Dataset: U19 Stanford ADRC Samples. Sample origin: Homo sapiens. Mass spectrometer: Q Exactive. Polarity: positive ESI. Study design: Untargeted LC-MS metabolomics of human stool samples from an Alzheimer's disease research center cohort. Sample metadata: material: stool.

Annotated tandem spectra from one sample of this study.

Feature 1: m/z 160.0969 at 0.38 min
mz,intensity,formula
57.034,3,
60.081,8,C3H10N+ loss of C4H4O3
70.065,4,
86.060,14,C4H8NO+ loss of C3H6O2
86.097,54,C5H12N+ loss of C2H2O3
87.100,5,
98.060,66,C5H8NO+ loss of C2H6O2
99.064,4,
101.060,15,C5H9O2+ loss of C2H5NO
124.076,9,C7H10NO+ loss of 2 H2O
142.087,100,C7H12NO2+ loss of H2O
142.123,28,
143.090,8,
143.126,5,
160.097,33,C7H14NO3+ (precursor)
Annotation: C7H14NO3+; most likely C7H13NO3 as [M+H]+. No structure assigned. Estimated probability 0.98.
Candidates for C7H13NO3 [M+H]+, with the chance of each: 1-(2,3-dihydroxypropyl)pyrrolidin-2-one, O=C1CCCN1CC(O)CO (in silico), p=19%; other, p=81%

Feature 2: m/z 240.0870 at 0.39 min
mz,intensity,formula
55.055,10,C4H7+ loss of C7H7NO5
70.065,12,C4H8N+ loss of C7H6O5
83.049,5,C5H7O+ loss of C6H7NO4
84.081,11,C5H10N+ loss of C6H4O5
86.097,5,
95.060,6,
101.060,19,C5H9O2+ loss of C6H5NO3
110.060,7,C6H8NO+ loss of C5H6O4
111.044,8,C6H7O2+ loss of C5H7NO3
112.039,5,C5H6NO2+ loss of C6H8O3
112.087,8,
114.066,17,
126.066,5,
130.087,7,
134.097,4,C9H12N+ loss of C2H2O5
140.035,100,C6H6NO3+ loss of C5H8O2
141.038,7,
176.083,4,
179.057,4,
193.106,7,
194.082,5,C10H12NO3+ loss of CH2O2
200.077,7,
218.088,8,
222.087,3,
223.108,4,
224.091,9,
240.087,18,C11H14NO5+ (precursor)
Annotation: C11H14NO5+; most likely C11H13NO5 as [M+H]+. No structure assigned. Likely class: Pyridines and derivatives. Estimated probability 0.93.

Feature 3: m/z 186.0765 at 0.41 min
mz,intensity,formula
70.065,3,
84.045,4,
86.097,4,
100.076,10,C5H10NO+ loss of C3H2O3
112.076,21,C6H10NO+ loss of C2H2O3
116.071,17,C5H10NO2+ loss of C3H2O2
128.071,9,C6H10NO2+ loss of C2H2O2
128.107,6,
140.071,100,C7H10NO2+ loss of CH2O2
141.074,7,
142.123,3,
167.053,4,
170.081,3,
186.076,13,C8H12NO4+ (precursor)
Annotation: Composition C8H12NO4+; not identified further. Estimated probability 1.00.

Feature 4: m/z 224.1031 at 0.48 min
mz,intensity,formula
84.081,3,
111.044,4,
112.051,55,C4H6N3O+ loss of C6H8O2
114.066,5,C4H8N3O+ loss of C6H6O2
122.060,7,C7H8NO+ loss of C3H6N2O2
164.082,20,C8H10N3O+ loss of C2H4O2
206.093,100,C10H12N3O2+ loss of H2O
207.096,11,
Annotation: Composition C10H14N3O3+; not identified further. Estimated probability 0.99.

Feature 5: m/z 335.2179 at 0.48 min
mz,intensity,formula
84.081,70,C5H10N+
85.084,4,
86.097,17,C5H12N+
110.060,3,
154.123,25,C9H16NO+ loss of C6H15NO5
156.138,8,C9H18NO+ loss of C6H13NO5
164.107,13,C10H14NO+ loss of C5H17NO5
173.129,4,
173.165,11,C9H21N2O+ loss of C6H10O5
176.107,7,C11H14NO+ loss of C4H17NO5
181.134,3,
194.118,3,
251.176,100,C14H23N2O2+ loss of CH8O4
252.179,16,
263.176,5,C15H23N2O2+ loss of H8O4
281.186,20,C15H25N2O3+ loss of 3 H2O
282.190,3,
299.197,8,C15H27N2O4+ loss of 2 H2O
317.207,19,C15H29N2O5+ loss of H2O
318.211,3,
335.218,15,C15H31N2O6+ (precursor)
Annotation: C15H31N2O6+; most likely C15H30N2O6 as [M+H]+. No structure assigned. Estimated probability 0.98.
Candidates for C15H30N2O6 [M+H]+, with the chance of each: CCCC(=O)NCCCCCNCC(=O)C(O)C(O)C(O)CO (in silico), p=11%; other, p=89%

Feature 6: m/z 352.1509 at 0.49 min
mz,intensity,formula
70.065,5,C4H8N+
72.081,5,C4H10N+
81.034,6,C5H5O+
83.049,11,C5H7O+
84.081,20,C5H10N+
86.097,14,C5H12N+
110.071,12,C5H8N3+
112.051,10,C4H6N3O+
116.071,4,C5H10NO2+
128.071,3,
129.055,4,
129.103,26,C6H13N2O+
130.087,5,C6H12NO2+
130.106,4,
136.076,9,C8H10NO+
164.082,5,C8H10N3O+ loss of C8H12O5
164.119,4,
180.077,3,
186.124,6,C8H16N3O2+ loss of C8H6O4
206.093,100,C10H12N3O2+ loss of C6H10O4
207.096,8,
207.114,4,
209.140,20,
224.103,34,C10H14N3O3+ loss of C6H8O3
225.107,4,
237.135,15,
240.098,14,C10H14N3O4+ loss of C6H8O2
267.135,4,
352.151,41,C16H22N3O6+ (precursor)
Annotation: Formula only (level 4): C16H21N3O6, [M+H]+.

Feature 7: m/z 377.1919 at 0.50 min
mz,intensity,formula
70.066,28,C4H8N+
72.081,31,C4H10N+
81.034,7,C5H5O+
84.045,12,C4H6NO+
84.081,46,C5H10N+
86.097,55,C5H12N+
103.123,13,C5H15N2+
110.072,8,
114.066,7,
116.071,42,C5H10NO2+
118.087,9,C5H12NO2+
126.092,6,C7H12NO+
128.071,8,C6H10NO2+
129.103,9,C6H13N2O+
130.087,15,C6H12NO2+
132.102,15,C6H14NO2+
134.045,11,C4H8NO4+
150.092,29,C9H12NO+
180.102,6,C10H14NO2+ loss of C6H15NO6
181.086,11,C10H13O3+ loss of C6H16N2O5
196.097,8,C10H14NO3+ loss of C6H15NO5
198.113,15,C10H16NO3+ loss of C6H13NO5
199.121,7,
215.139,38,C10H19N2O3+ loss of C6H10O5
216.123,83,C10H18NO4+ loss of C6H11NO4
217.127,12,
242.103,10,C11H16NO5+ loss of C5H13NO3
293.150,94,C15H21N2O4+ loss of CH8O4
294.153,13,
295.166,17,C15H23N2O4+ loss of CH6O4
333.129,12,C13H21N2O8+ loss of C3H8
341.171,100,C16H25N2O6+ loss of 2 H2O
342.174,14,
359.182,43,C16H27N2O7+ loss of H2O
360.185,7,
377.194,17,C16H29N2O8+ (precursor)
Annotation: C16H29N2O8+; most likely C16H28N2O8 as [M+H]+. No structure assigned. Likely class: Carboxylic acids and derivatives. Estimated probability 0.87.
Candidates for C16H28N2O8 [M+H]+, with the chance of each: CC(C)C(NCC(=O)C(O)C(O)C(O)CO)C(=O)N1CCCC1C(=O)O (in silico), p=9%; CC(C)C(NCC1(O)OC(CO)C(O)C1O)C(=O)N1CCCC1C(=O)O (in silico), p=5%; other, p=86%

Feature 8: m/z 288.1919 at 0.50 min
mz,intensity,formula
70.065,52,C4H8N+
72.081,71,C4H10N+
74.060,7,C3H8NO+
75.056,11,C2H7N2O+
84.081,84,C5H10N+
86.097,71,C5H12N+
99.044,7,C5H7O2+ loss of C8H19N3O2
100.076,7,C5H10NO+ loss of C8H16N2O3
113.060,7,C6H9O2+ loss of C7H17N3O2
116.071,33,C5H10NO2+ loss of C8H16N2O2
118.087,10,C5H12NO2+ loss of C8H14N2O2
120.066,11,C4H10NO3+ loss of C9H16N2O
126.092,7,C7H12NO+ loss of C6H14N2O3
127.039,15,C6H7O3+ loss of C7H19N3O
128.071,8,C6H10NO2+ loss of C7H16N2O2
130.087,8,C6H12NO2+ loss of C7H14N2O2
140.017,16,
140.107,18,C8H14NO+ loss of C5H12N2O3
142.087,7,C7H12NO2+ loss of C6H14N2O2
143.118,68,C7H15N2O+ loss of C6H11NO3
154.123,26,C9H16NO+ loss of C4H10N2O3
156.139,10,C9H18NO+ loss of C4H8N2O3
171.113,11,C8H15N2O2+ loss of C5H11NO2
171.149,45,C9H19N2O+ loss of C4H7NO3
173.165,100,C9H21N2O+ loss of C4H5NO3
180.066,14,
187.145,16,C9H19N2O2+ loss of C4H7NO2
189.124,8,C8H17N2O3+ loss of C5H9NO
199.145,19,C10H19N2O2+ loss of C3H7NO2
205.098,16,
208.061,8,
226.071,44,
227.176,54,C12H23N2O2+ loss of CH3NO2
243.043,10,
244.082,8,
271.202,35,
Annotation: C13H26N3O4+; most likely C13H25N3O4 as [M+H]+. No structure assigned. Estimated probability 0.98.

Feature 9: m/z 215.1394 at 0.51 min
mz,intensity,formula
70.065,11,C4H8N+ pyrrolinium (proline/pyrrolidine immonium)
72.081,59,C4H10N+ valine immonium
86.097,4,C5H12N+ loss of C5H7NO3
116.071,100,C5H10NO2+ loss of C5H9NO
117.074,6,
215.139,11,C10H19N2O3+ (precursor)
Annotation: Level 2: Valylproline | C10H18N2O3 | [M+H]+ | CC(C)C(N)C(=O)N1CCCC1C(=O)O. Class: Organic acids and derivatives > Carboxylic acids and derivatives. Possibly an in-source product of 7.

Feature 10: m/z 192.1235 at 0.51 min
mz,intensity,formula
55.055,5,C4H7+ loss of C4H11NO4
59.050,5,C3H7O+ loss of C5H11NO3
69.070,11,C5H9+ loss of C3H9NO4
71.049,5,C4H7O+ loss of C4H11NO3
81.034,7,C5H5O+ loss of C3H13NO3
83.086,8,C6H11+ loss of C2H7NO4
86.097,7,
87.044,32,C4H7O2+ loss of C4H11NO2
93.070,7,C7H9+ loss of CH9NO4
97.065,30,C6H9O+ loss of C2H9NO3
101.060,18,C5H9O2+ loss of C3H9NO2
103.039,7,C4H7O3+ loss of C4H11NO
105.070,5,
111.081,30,C7H11O+ loss of CH7NO3
113.060,5,C6H9O2+ loss of C2H9NO2
115.076,33,C6H11O2+ loss of C2H7NO2
116.071,5,
127.076,7,C7H11O2+ loss of CH7NO2
128.020,10,
129.055,41,C6H9O3+ loss of C2H9NO
129.091,7,C7H13O2+ loss of CH5NO2
133.065,8,
135.045,8,
139.076,100,C8H11O2+ loss of 2 H2O + NH3
140.079,9,
146.097,5,
147.092,5,
148.076,7,
148.112,5,
157.050,18,
157.086,96,C8H13O3+ loss of H2O + NH3
158.089,9,
165.102,5,
175.087,8,
175.097,21,C8H15O4+ loss of NH3
176.071,7,
Annotation: C8H18NO4+; most likely C8H14O4 as [M+NH4]+. No structure assigned. Estimated probability 0.94.

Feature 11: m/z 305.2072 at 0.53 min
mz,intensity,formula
81.034,4,C5H5O+
84.081,12,C5H10N+
86.097,19,C5H12N+
156.138,9,C9H18NO+ loss of C5H11NO4
164.107,35,C10H14NO+ loss of C4H15NO4
165.110,3,
173.165,8,C9H21N2O+ loss of C5H8O4
181.134,5,
251.176,100,C14H23N2O2+ loss of 3 H2O
252.179,16,
305.207,10,C14H29N2O5+ (precursor)
Annotation: Best formula C14H28N2O5 as [M+H]+; not identified further.

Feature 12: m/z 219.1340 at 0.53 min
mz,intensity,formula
60.045,96,C2H6NO+ loss of C7H13NO3
72.081,4,C4H10N+ loss of C5H9NO4
86.097,87,C5H12N+ loss of C4H7NO4
87.055,9,C3H7N2O+ loss of C6H12O3
87.100,5,
88.039,5,
105.066,4,C3H9N2O2+ loss of C6H10O2
128.107,8,C7H14NO+ loss of C2H5NO3
132.102,100,C6H14NO2+ loss of C3H5NO2
133.106,8,
141.055,6,
144.102,3,C7H14NO2+ loss of C2H5NO2
173.129,87,C8H17N2O2+ loss of CH2O2
174.132,8,
185.081,5,
201.124,9,C9H17N2O3+ loss of H2O
219.134,19,C9H19N2O4+ (precursor)
Annotation: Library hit: Serylleucine; C9H18N2O4; [M+H]+; CC(C)CC(NC(=O)C(N)CO)C(=O)O. Could also be Ser-Ile (CCC(C)C(NC(=O)C(N)CO)C(=O)O). (Organic acids and derivatives > Carboxylic acids and derivatives)
